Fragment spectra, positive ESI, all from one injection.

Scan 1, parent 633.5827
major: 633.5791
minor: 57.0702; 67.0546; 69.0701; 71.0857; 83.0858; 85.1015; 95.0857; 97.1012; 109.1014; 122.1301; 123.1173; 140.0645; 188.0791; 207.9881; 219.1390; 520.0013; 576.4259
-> Ion formula C41H77O4+; adduct and structure open.
Peak assignments: 57.0702: C4H9+ | 67.0546: C5H7+ | 69.0701: C5H9+ | 71.0857: C5H11+ | 83.0858: C6H11+ | 85.1015: C6H13+ | 95.0857: C7H11+ | 97.1012: C7H13+ | 109.1014: C8H13+ | 123.1173: C9H15+ | 219.1390: C14H19O2+ | 633.5791: C41H77O4+ (precursor)

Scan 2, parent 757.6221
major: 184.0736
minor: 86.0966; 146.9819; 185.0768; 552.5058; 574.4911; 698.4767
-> [M+H]+ of SM 38:2;O2, C43H85N2O6P.
Peak assignments: 86.0966: C5H12N+ | 184.0736: C5H15NO4P+

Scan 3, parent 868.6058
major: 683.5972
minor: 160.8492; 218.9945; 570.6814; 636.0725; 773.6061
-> Lipid: PS 42:4 (C48H86NO10P, [M+H]+).
Peak assignments: 683.5972: C45H79O4+

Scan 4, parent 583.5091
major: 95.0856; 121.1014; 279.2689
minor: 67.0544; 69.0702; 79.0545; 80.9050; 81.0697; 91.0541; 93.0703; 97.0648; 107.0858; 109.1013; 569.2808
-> C39H67O3+ fits the precursor and fragments; [M+H]+ of C39H66O3. Structure not assigned.
Peak assignments: 67.0544: C5H7+ | 69.0702: C5H9+ | 79.0545: C6H7+ | 81.0697: C6H9+ | 91.0541: C7H7+ | 93.0703: C7H9+ | 95.0856: C7H11+ | 97.0648: C6H9O+ | 107.0858: C8H11+ | 109.1013: C8H13+ | 121.1014: C9H13+ | 279.2689: C19H35O+

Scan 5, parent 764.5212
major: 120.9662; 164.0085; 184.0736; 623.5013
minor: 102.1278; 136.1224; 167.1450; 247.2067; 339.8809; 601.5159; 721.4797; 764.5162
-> Ion formula C41H76NNaO8P+; adduct and structure open.
Peak assignments: 102.1278: C6H16N+ | 164.0085: C2H8NNaO4P+ | 247.2067: C17H27O+ | 601.5159: C37H70NaO4+ | 623.5013: C39H68NaO4+ | 721.4797: C39H71NaO8P+ (C2H5N lost) | 764.5162: C41H76NNaO8P+ (precursor)

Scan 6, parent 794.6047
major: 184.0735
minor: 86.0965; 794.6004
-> Likely formula C46H84NO7P ([M+H]+, ion C46H85NO7P+). Likely class: Glycerophospholipids.
Peak assignments: 184.0735: C5H15NO4P+ | 794.6004: C46H85NO7P+ (precursor)

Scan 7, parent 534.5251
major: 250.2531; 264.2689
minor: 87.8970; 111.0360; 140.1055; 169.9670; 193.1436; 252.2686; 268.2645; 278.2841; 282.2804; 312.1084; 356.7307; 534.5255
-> [M+H-H2O]+ of Cer 35:1;O2, C35H69NO3 (rule-based lipid annotation).
Peak assignments: 250.2531: C17H32N+ | 252.2686: C17H34N+ | 264.2689: C18H34N+ | 268.2645: C17H34NO+ | 278.2841: C19H36N+ | 282.2804: C18H36NO+ | 534.5255: C35H68NO2+ (precursor)

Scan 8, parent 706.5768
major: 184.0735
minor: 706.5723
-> Lipid: PC O-31:0 (C39H80NO7P, [M+H]+).
Peak assignments: 184.0735: C5H15NO4P+ | 706.5723: C39H81NO7P+ (precursor)

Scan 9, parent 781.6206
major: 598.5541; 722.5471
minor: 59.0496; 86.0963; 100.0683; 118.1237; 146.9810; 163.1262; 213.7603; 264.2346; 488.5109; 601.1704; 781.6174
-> Likely formula C43H87N2O6P ([M+Na]+, ion C43H87N2NaO6P+). Likely class: Sphingolipids.
Peak assignments: 59.0496: C3H7O+ | 86.0963: C5H12N+ | 118.1237: C6H16NO+ | 722.5471: C40H78NNaO6P+ (C3H9N lost) | 781.6174: C43H87N2NaO6P+ (precursor)

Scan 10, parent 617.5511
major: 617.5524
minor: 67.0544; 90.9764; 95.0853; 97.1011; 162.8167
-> Ion formula C40H73O4+; adduct and structure open.
Peak assignments: 67.0544: C5H7+ | 95.0853: C7H11+ | 97.1011: C7H13+ | 617.5524: C40H73O4+ (precursor)

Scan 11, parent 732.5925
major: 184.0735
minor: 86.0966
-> [M+H]+ of PC O-33:1, C41H82NO7P.
Peak assignments: 184.0735: C5H15NO4P+

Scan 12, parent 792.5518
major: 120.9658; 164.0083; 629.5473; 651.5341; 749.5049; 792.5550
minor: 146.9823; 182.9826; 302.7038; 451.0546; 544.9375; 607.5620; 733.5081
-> Likely formula C43H80NO8P ([M+Na]+, ion C43H80NNaO8P+). Likely class: Glycerophospholipids.
Peak assignments: 146.9823: C2H5NaO4P+ | 164.0083: C2H8NNaO4P+ | 607.5620: C37H76NaO4+ | 629.5473: C39H74NaO4+ | 792.5550: C43H80NNaO8P+ (precursor)

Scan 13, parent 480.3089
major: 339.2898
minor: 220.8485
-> Ion formula C23H47NO7P+; adduct and structure open. Likely class: Glycerophospholipids.
Peak assignments: 339.2898: C21H39O3+

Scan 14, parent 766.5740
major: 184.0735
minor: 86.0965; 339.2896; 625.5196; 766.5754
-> Ion formula C44H81NO7P+; adduct and structure open. Likely class: Glycerophospholipids.
Peak assignments: 184.0735: C5H15NO4P+ | 766.5754: C44H81NO7P+ (precursor)

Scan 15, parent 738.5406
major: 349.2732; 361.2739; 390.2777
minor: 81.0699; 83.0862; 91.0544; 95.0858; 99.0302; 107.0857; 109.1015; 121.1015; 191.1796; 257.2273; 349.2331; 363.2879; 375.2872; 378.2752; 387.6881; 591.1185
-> Formula C42H76NO7P ([M+H]+), rings plus double bonds: 6. No structure assigned.
Peak assignments: 81.0699: C6H9+ | 83.0862: C6H11+ | 91.0544: C7H7+ | 95.0858: C7H11+ | 107.0857: C8H11+ | 109.1015: C8H13+ | 121.1015: C9H13+ | 191.1796: C14H23+ | 257.2273: C19H29+ | 349.2732: C22H37O3+ | 361.2739: C23H37O3+ | 390.2777: C20H41NO4P+

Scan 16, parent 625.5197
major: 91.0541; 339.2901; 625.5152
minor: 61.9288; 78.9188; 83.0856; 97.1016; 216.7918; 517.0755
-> Ion formula C39H70NaO4+; adduct and structure open. Another ion of the same compound would help confirm this.
Peak assignments: 83.0856: C6H11+ | 91.0541: C7H7+ | 97.1016: C7H13+ | 339.2901: C21H39O3+ | 625.5152: C39H70NaO4+ (precursor)

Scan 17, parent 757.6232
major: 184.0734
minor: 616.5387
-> sphingomyelin; SM 38:2;O2; C43H85N2O6P; [M+H]+. Sum composition; the individual chains are not resolved.
Peak assignments: 184.0734: C5H15NO4P+

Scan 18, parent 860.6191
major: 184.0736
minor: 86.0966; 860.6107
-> Lipid: PC 42:7 (C50H86NO8P, [M+H]+).
Peak assignments: 184.0736: C5H15NO4P+ | 860.6107: C50H87NO8P+ (precursor)

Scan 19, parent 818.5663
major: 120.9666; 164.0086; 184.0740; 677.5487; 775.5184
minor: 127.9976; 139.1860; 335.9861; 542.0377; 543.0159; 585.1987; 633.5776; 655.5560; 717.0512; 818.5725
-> Ion formula C45H82NNaO8P+; adduct and structure open. Likely class: Glycerophospholipids.
Peak assignments: 127.9976: C4H2NO4+ | 164.0086: C2H8NNaO4P+ | 633.5776: C39H78NaO4+ | 677.5487: C43H74NaO4+ | 818.5725: C45H82NNaO8P+ (precursor)

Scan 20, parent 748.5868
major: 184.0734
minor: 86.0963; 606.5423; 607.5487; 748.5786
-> PC 33:0, C41H82NO8P, [M+H]+; phosphatidylcholine by its class-specific fragments.
Peak assignments: 184.0734: C5H15NO4P+ | 748.5786: C41H83NO8P+ (precursor)

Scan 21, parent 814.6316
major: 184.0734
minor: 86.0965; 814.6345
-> Likely formula C46H88NO8P ([M+H]+, ion C46H89NO8P+). Likely class: Glycerophospholipids.
Peak assignments: 184.0734: C5H15NO4P+ | 814.6345: C46H89NO8P+ (precursor)

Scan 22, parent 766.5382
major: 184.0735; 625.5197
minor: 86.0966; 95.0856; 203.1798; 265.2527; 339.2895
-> Ion formula C43H77NO8P+; adduct and structure open. Likely class: Glycerophospholipids.
Peak assignments: 184.0735: C5H15NO4P+ | 339.2895: C21H39O3+ | 625.5197: C41H69O4+

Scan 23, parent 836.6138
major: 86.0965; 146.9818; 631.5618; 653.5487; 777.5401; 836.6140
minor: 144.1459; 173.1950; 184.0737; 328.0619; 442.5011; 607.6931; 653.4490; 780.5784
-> [M+Na]+ of PC 38:2, C46H88NO8P. Another ion of the same compound would help confirm this.
Peak assignments: 86.0965: C5H12N+ | 146.9818: C2H5NaO4P+ | 631.5618: C39H76NaO4+ | 777.5401: C43H79NaO8P+ (C3H9N lost) | 836.6140: C46H88NNaO8P+ (precursor)

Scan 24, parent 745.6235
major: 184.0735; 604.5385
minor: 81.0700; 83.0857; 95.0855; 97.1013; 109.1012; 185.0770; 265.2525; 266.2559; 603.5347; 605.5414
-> sphingomyelin; SM 37:1;O2; C42H85N2O6P; [M+H]+.
Peak assignments: 184.0735: C5H15NO4P+

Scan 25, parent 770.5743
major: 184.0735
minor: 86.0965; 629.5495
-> Tentative composition C43H81NO8P+.
Peak assignments: 184.0735: C5H15NO4P+

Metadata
Species: Homo sapiens
Acquired on: Thermo Q Exactive Orbitrap
Preparation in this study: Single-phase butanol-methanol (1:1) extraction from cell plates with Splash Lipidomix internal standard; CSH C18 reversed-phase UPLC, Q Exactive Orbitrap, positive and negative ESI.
Extract: butanol-methanol (1:1)
Method: positive polarity, reversed-phase C18
Material: LNCaP AI cells
Strain: LNCaP AI
Sample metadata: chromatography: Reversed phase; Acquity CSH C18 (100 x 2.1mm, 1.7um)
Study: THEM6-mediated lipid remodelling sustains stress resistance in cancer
